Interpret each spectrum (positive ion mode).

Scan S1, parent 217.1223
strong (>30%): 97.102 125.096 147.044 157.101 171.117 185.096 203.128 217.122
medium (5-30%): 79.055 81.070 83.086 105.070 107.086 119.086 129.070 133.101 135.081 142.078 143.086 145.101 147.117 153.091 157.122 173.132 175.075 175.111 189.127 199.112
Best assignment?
The ion is C14H17O2+. RT 9.2 min.
Assigned peaks: 79.055 C6H7+; 81.070 C6H9+; 83.086 C6H11+; 97.102 C7H13+; 105.070 C8H9+; 107.086 C8H11+; 119.086 C9H11+ loss of C5H6O2; 125.096 C8H13O+ loss of C6H4O; 129.070 C10H9+ loss of C4H8O2; 133.101 C10H13+ loss of C4H4O2; 135.081 C9H11O+ loss of C5H6O; 142.078 C11H10+•; 143.086 C11H11+ loss of C3H6O2; 147.044 C9H7O2+ loss of C5H10; 147.117 C11H15+ loss of C3H2O2; 153.091 C9H13O2+ loss of C5H4; 157.101 C12H13+ loss of C2H4O2; 171.117 C13H15+ loss of CH2O2; 173.132 C13H17+ loss of CO2; 175.075 C11H11O2+ loss of C3H6; 175.111 C12H15O+ loss of C2H2O; 185.096 C13H13O+ loss of CH4O; 189.127 C13H17O+ loss of CO; 199.112 C14H15O+ loss of H2O; 217.122 C14H17O2+ (precursor)

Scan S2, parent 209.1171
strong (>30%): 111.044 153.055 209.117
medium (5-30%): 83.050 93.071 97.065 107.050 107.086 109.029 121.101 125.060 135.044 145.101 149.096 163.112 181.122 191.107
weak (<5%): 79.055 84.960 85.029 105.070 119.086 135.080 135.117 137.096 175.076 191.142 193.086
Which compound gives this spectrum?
The ion is C12H17O3+. RT 9.2 min.
Assigned peaks: 79.055 C6H7+; 83.050 C5H7O+; 85.029 C4H5O2+; 93.071 C7H9+; 97.065 C6H9O+; 105.070 C8H9+; 107.050 C7H7O+; 107.086 C8H11+; 109.029 C6H5O2+; 111.044 C6H7O2+ loss of C6H10O; 119.086 C9H11+ loss of C3H6O3; 121.101 C9H13+ loss of C3H4O3; 125.060 C7H9O2+ loss of C5H8O; 135.044 C8H7O2+ loss of C4H10O; 135.080 C9H11O+ loss of C3H6O2; 135.117 C10H15+ loss of C2H2O3; 137.096 C9H13O+ loss of C3H4O2; 149.096 C10H13O+ loss of C2H4O2; 153.055 C8H9O3+ loss of C4H8; 163.112 C11H15O+ loss of CH2O2; 175.076 C11H11O2+ loss of CH6O; 181.122 C11H17O2+ loss of CO; 191.107 C12H15O2+ loss of H2O; 193.086 C11H13O3+ loss of CH4; 209.117 C12H17O3+ (precursor)

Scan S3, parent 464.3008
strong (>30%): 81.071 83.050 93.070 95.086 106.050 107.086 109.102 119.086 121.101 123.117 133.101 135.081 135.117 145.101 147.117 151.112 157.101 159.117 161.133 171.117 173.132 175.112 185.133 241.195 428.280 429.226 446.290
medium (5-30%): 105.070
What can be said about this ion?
The ion is C26H42NO6+. RT 9.4 min.
Assigned peaks: 81.071 C6H9+; 83.050 C5H7O+; 93.070 C7H9+; 95.086 C7H11+; 105.070 C8H9+; 106.050 C3H8NO3+; 107.086 C8H11+; 109.102 C8H13+; 119.086 C9H11+; 121.101 C9H13+; 123.117 C9H15+; 133.101 C10H13+; 135.081 C9H11O+; 135.117 C10H15+; 147.117 C11H15+; 151.112 C10H15O+; 157.101 C12H13+; 159.117 C12H15+; 161.133 C12H17+; 171.117 C13H15+; 173.132 C13H17+; 175.112 C12H15O+; 185.133 C14H17+; 241.195 C18H25+; 428.280 C26H38NO4+ loss of 2 H2O; 446.290 C26H40NO5+ loss of H2O

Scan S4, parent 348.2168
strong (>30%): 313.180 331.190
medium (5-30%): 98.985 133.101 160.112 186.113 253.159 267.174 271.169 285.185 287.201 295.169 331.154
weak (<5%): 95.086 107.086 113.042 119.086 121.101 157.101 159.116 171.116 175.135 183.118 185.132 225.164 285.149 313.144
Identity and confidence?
C20H30NO4+; most likely C20H26O4 as [M+NH4]+. No structure assigned. RT 9.3 min.
Assigned peaks: 133.101 C10H13+; 159.116 C12H15+; 160.112 C11H14N+; 185.132 C14H17+; 186.113 C9H16NO3+; 253.159 C18H21O+ loss of C2H9NO3; 287.201 C19H27O2+ loss of CH3NO2; 295.169 C20H23O2+ loss of 2 H2O + NH3; 331.190 C20H27O4+ loss of NH3

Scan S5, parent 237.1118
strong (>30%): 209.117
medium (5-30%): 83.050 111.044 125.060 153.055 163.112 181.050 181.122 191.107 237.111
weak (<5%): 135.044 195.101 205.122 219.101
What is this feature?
The ion is C13H17O4+. RT 9.2 min.
Assigned peaks: 83.050 C5H7O+; 111.044 C6H7O2+; 125.060 C7H9O2+; 153.055 C8H9O3+ loss of C5H8O; 163.112 C11H15O+ loss of C2H2O3; 181.050 C9H9O4+ loss of C4H8; 181.122 C11H17O2+ loss of C2O2; 191.107 C12H15O2+ loss of CH2O2; 209.117 C12H17O3+ loss of CO; 237.111 C13H17O4+ (precursor)

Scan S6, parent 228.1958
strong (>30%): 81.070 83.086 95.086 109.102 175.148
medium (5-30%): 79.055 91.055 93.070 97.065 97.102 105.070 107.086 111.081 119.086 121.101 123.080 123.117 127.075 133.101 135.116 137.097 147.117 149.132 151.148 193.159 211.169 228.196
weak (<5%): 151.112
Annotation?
The ion is C13H26NO2+. RT 9.4 min.
Assigned peaks: 79.055 C6H7+; 81.070 C6H9+; 83.086 C6H11+; 91.055 C7H7+; 93.070 C7H9+; 95.086 C7H11+; 97.065 C6H9O+; 97.102 C7H13+; 105.070 C8H9+; 107.086 C8H11+; 109.102 C8H13+; 111.081 C7H11O+; 119.086 C9H11+; 121.101 C9H13+; 123.080 C8H11O+; 123.117 C9H15+; 127.075 C7H11O2+; 133.101 C10H13+ loss of C3H13NO2; 135.116 C10H15+ loss of C3H11NO2; 147.117 C11H15+ loss of C2H11NO2; 149.132 C11H17+ loss of C2H9NO2; 151.112 C10H15O+ loss of C3H11NO; 151.148 C11H19+ loss of C2H7NO2; 175.148 C13H19+ loss of 2 H2O + NH3; 193.159 C13H21O+ loss of H2O + NH3; 211.169 C13H23O2+ loss of NH3; 228.196 C13H26NO2+ (precursor)

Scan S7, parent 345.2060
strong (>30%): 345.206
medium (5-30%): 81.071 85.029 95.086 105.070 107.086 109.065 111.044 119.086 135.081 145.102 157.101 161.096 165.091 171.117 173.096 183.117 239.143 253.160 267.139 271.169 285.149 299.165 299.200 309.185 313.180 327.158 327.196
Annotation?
The ion is C21H29O4+. RT 9.4 min.
Assigned peaks: 81.071 C6H9+; 85.029 C4H5O2+; 95.086 C7H11+; 105.070 C8H9+; 107.086 C8H11+; 109.065 C7H9O+; 111.044 C6H7O2+; 119.086 C9H11+; 135.081 C9H11O+; 157.101 C12H13+; 161.096 C11H13O+; 165.091 C10H13O2+; 171.117 C13H15+; 183.117 C14H15+; 239.143 C17H19O+; 253.160 C18H21O+ loss of C3H8O3; 267.139 C18H19O2+ loss of C3H10O2; 271.169 C18H23O2+ loss of C3H6O2; 285.149 C18H21O3+ loss of C3H8O; 299.165 C19H23O3+ loss of C2H6O; 309.185 C21H25O2+ loss of 2 H2O; 327.196 C21H27O3+ loss of H2O; 345.206 C21H29O4+ (precursor)

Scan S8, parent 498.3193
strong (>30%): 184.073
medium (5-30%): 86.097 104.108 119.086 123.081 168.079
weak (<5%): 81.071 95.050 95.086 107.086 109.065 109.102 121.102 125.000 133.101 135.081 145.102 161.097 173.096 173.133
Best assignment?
The ion is C23H49NO8P+. RT 9.4 min.
Assigned peaks: 81.071 C6H9+; 86.097 C5H12N+; 95.086 C7H11+; 104.108 C5H14NO+; 107.086 C8H11+; 119.086 C9H11+; 121.102 C9H13+; 123.081 C8H11O+; 125.000 C2H6O4P+; 133.101 C10H13+; 168.079 C5H15NO3P+; 184.073 C5H15NO4P+

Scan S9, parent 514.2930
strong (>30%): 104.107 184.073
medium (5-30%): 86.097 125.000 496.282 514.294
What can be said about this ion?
LPC 18:5, C26H44NO7P, [M+H]+; lysophosphatidylcholine by its class-specific fragments. The chain is known only by its carbons and double bonds. RT 9.4 min.
Assigned peaks: 86.097 C5H12N+; 104.107 C5H14NO+; 125.000 C2H6O4P+; 184.073 C5H15NO4P+; 496.282 C26H43NO6P+ loss of H2O; 514.294 C26H45NO7P+ (precursor)

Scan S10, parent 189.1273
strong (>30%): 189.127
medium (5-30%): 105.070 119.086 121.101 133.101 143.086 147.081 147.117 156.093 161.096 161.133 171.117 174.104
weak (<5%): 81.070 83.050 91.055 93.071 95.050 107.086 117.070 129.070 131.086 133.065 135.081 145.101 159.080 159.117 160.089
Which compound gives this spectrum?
The ion is C13H17O+. RT 9.3 min.
Assigned peaks: 81.070 C6H9+; 83.050 C5H7O+; 91.055 C7H7+ loss of C6H10O; 93.071 C7H9+ loss of C6H8O; 95.050 C6H7O+ loss of C7H10; 105.070 C8H9+ loss of C5H8O; 107.086 C8H11+ loss of C5H6O; 117.070 C9H9+ loss of C4H8O; 119.086 C9H11+ loss of C4H6O; 121.101 C9H13+ loss of C4H4O; 129.070 C10H9+ loss of C3H8O; 131.086 C10H11+ loss of C3H6O; 133.065 C9H9O+ loss of C4H8; 133.101 C10H13+ loss of C3H4O; 135.081 C9H11O+ loss of C4H6; 143.086 C11H11+ loss of C2H6O; 147.081 C10H11O+ loss of C3H6; 147.117 C11H15+ loss of C2H2O; 156.093 C12H12+•; 159.080 C11H11O+ loss of C2H6; 159.117 C12H15+ loss of CH2O; 160.089 C11H12O+•; 161.096 C11H13O+ loss of C2H4; 161.133 C12H17+ loss of CO; 171.117 C13H15+ loss of H2O; 174.104 C12H14O+•; 189.127 C13H17O+ (precursor)

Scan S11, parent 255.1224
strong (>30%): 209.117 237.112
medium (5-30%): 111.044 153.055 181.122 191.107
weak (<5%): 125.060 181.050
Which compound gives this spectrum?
The ion is C13H19O5+. RT 9.2 min.
Assigned peaks: 111.044 C6H7O2+; 153.055 C8H9O3+; 181.122 C11H17O2+ loss of C2H2O3; 191.107 C12H15O2+ loss of CH2O2 + H2O; 209.117 C12H17O3+ loss of CH2O2; 237.112 C13H17O4+ loss of H2O

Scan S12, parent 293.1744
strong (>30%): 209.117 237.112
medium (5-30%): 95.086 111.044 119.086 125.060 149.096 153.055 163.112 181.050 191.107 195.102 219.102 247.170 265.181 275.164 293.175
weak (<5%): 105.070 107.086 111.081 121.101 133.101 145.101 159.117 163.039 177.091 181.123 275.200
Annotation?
The ion is C17H25O4+. RT 9.2 min.
Assigned peaks: 95.086 C7H11+; 111.044 C6H7O2+; 119.086 C9H11+; 125.060 C7H9O2+; 133.101 C10H13+; 149.096 C10H13O+; 153.055 C8H9O3+; 163.039 C9H7O3+; 163.112 C11H15O+; 181.050 C9H9O4+; 181.123 C11H17O2+; 191.107 C12H15O2+; 195.102 C11H15O3+ loss of C6H10O; 209.117 C12H17O3+ loss of C5H8O; 219.102 C13H15O3+ loss of C4H10O; 237.112 C13H17O4+ loss of C4H8; 247.170 C16H23O2+ loss of CH2O2; 265.181 C16H25O3+ loss of CO; 275.164 C17H23O3+ loss of H2O; 293.175 C17H25O4+ (precursor)

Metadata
Source given for the study: environmental samples
Acquired on: Q Exactive
Preparation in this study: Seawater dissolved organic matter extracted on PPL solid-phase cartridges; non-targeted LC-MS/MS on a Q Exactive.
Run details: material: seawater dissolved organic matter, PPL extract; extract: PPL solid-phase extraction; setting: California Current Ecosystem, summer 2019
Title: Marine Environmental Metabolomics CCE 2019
